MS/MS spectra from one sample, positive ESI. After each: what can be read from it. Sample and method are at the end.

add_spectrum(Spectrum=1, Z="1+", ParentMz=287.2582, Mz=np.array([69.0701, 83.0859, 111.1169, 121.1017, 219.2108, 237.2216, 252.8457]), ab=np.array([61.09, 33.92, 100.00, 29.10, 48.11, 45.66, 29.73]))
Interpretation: The ion is C17H35O3+. Eluted at 30.1 min.
Structure candidates for C17H34O3 [M+H]+, most likely first: Methyl 16-hydroxyhexadecanoate, COC(=O)CCCCCCCCCCCCCCCO 20% | methyl 9-hydroxyhexadecanoate, CCCCCCCC(O)CCCCCCCC(=O)OC 11% | methyl 11-hydroxyhexadecanoate, CCCCCC(O)CCCCCCCCCC(=O)OC 9% | methyl 15-hydroxyhexadecanoate, COC(=O)CCCCCCCCCCCCCC(C)O 7% | Methyl (2S)-2-hydroxyhexadecanoate, CCCCCCCCCCCCCCC(O)C(=O)OC 6% | something else 47%
Peak formulas, by exact mass: 69.0701 C5H9+ | 83.0859 C6H11+ | 111.1169 C8H15+ | 219.2108 C16H27+ loss of CH8O3 | 237.2216 C16H29O+ loss of CH6O2

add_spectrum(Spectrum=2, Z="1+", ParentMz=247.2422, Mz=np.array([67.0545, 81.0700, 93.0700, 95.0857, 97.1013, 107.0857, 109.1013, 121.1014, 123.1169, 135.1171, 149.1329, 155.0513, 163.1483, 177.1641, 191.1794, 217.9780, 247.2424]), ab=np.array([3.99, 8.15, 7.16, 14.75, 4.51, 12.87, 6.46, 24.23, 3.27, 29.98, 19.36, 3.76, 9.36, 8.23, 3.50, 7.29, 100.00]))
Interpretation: The ion is C18H31+. Eluted at 30.5 min.
Peak formulas, by exact mass: 67.0545 C5H7+ | 81.0700 C6H9+ | 93.0700 C7H9+ | 95.0857 C7H11+ | 97.1013 C7H13+ | 107.0857 C8H11+ | 109.1013 C8H13+ | 123.1169 C9H15+ | 135.1171 C10H15+ | 149.1329 C11H17+ loss of C7H14 | 163.1483 C12H19+ loss of C6H12 | 177.1641 C13H21+ loss of C5H10 | 191.1794 C14H23+ loss of C4H8 | 247.2424 C18H31+ precursor

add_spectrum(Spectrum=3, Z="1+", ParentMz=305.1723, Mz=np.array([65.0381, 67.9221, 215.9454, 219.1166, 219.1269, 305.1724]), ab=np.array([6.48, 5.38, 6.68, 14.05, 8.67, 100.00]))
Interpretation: Unassigned. Eluted at 31.0 min.

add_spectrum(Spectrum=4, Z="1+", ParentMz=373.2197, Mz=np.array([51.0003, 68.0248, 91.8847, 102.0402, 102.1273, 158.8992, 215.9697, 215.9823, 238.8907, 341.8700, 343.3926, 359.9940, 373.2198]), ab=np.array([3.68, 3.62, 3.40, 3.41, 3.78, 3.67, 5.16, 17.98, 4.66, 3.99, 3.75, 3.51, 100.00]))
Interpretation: Unassigned. Eluted at 28.2 min.

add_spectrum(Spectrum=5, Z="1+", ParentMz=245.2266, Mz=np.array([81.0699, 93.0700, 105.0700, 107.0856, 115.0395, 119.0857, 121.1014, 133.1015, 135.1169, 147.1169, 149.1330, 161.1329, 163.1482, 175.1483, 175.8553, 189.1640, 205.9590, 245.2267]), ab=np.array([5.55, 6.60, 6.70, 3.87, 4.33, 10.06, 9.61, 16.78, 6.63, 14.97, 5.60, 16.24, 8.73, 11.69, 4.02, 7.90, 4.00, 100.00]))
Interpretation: The ion is C18H29+. Eluted at 27.9 min.
Peak formulas, by exact mass: 81.0699 C6H9+ | 93.0700 C7H9+ | 105.0700 C8H9+ | 107.0856 C8H11+ | 119.0857 C9H11+ | 133.1015 C10H13+ | 135.1169 C10H15+ | 147.1169 C11H15+ loss of C7H14 | 149.1330 C11H17+ loss of C7H12 | 161.1329 C12H17+ loss of C6H12 | 163.1482 C12H19+ loss of C6H10 | 175.1483 C13H19+ loss of C5H10 | 189.1640 C14H21+ loss of C4H8 | 245.2267 C18H29+ precursor

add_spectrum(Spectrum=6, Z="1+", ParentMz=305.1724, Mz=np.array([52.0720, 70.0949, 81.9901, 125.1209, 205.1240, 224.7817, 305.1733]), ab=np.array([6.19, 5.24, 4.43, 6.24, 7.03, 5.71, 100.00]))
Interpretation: Unknown. Eluted at 28.2 min.

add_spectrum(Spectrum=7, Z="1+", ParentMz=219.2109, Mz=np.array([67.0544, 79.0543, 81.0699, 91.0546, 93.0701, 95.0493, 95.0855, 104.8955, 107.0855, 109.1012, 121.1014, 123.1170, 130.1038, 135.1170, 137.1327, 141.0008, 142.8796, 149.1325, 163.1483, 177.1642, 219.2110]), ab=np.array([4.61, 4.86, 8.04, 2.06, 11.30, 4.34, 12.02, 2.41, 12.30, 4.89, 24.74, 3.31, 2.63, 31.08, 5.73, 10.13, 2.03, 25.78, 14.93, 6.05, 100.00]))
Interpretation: The ion is C16H27+. Eluted at 27.4 min.
Peak formulas, by exact mass: 67.0544 C5H7+ | 79.0543 C6H7+ | 81.0699 C6H9+ | 91.0546 C7H7+ | 93.0701 C7H9+ | 95.0855 C7H11+ | 107.0855 C8H11+ | 109.1012 C8H13+ | 123.1170 C9H15+ loss of C7H12 | 135.1170 C10H15+ loss of C6H12 | 137.1327 C10H17+ loss of C6H10 | 149.1325 C11H17+ loss of C5H10 | 163.1483 C12H19+ loss of C4H8 | 177.1642 C13H21+ loss of C3H6 | 219.2110 C16H27+ precursor

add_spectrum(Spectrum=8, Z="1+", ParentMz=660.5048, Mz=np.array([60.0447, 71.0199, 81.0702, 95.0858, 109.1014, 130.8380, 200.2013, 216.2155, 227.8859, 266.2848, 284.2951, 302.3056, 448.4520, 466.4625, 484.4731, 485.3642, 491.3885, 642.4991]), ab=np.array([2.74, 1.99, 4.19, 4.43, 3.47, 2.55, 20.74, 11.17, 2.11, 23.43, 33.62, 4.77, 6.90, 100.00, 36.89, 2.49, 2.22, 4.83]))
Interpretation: Ion C36H70NO9+, likely [M+H]+ of C36H69NO9; structure open. Class: Sphingolipids. Eluted at 31.6 min.
Structure candidates for C36H69NO9 [M+H]+, most likely first: CCCCCCCCCCCCCCCC(O)C(COC1OC(C(=O)O)C(O)C(O)C1O)NC(=O)CCCCCCCCCCC (in silico) 20% | something else 80%
Peak formulas, by exact mass: 81.0702 C6H9+ | 95.0858 C7H11+ | 200.2013 C12H26NO+ | 266.2848 C18H36N+ | 284.2951 C18H38NO+ | 302.3056 C18H40NO2+ | 448.4520 C30H58NO+ | 466.4625 C30H60NO2+ | 484.4731 C30H62NO3+

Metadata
Source given for the study: environmental samples
Preparation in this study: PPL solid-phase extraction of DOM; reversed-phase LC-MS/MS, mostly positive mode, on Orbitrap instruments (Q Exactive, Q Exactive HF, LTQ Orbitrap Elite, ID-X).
Sample: method: laboratory 24; extract: PPL solid-phase extraction; material: algae extract
Project: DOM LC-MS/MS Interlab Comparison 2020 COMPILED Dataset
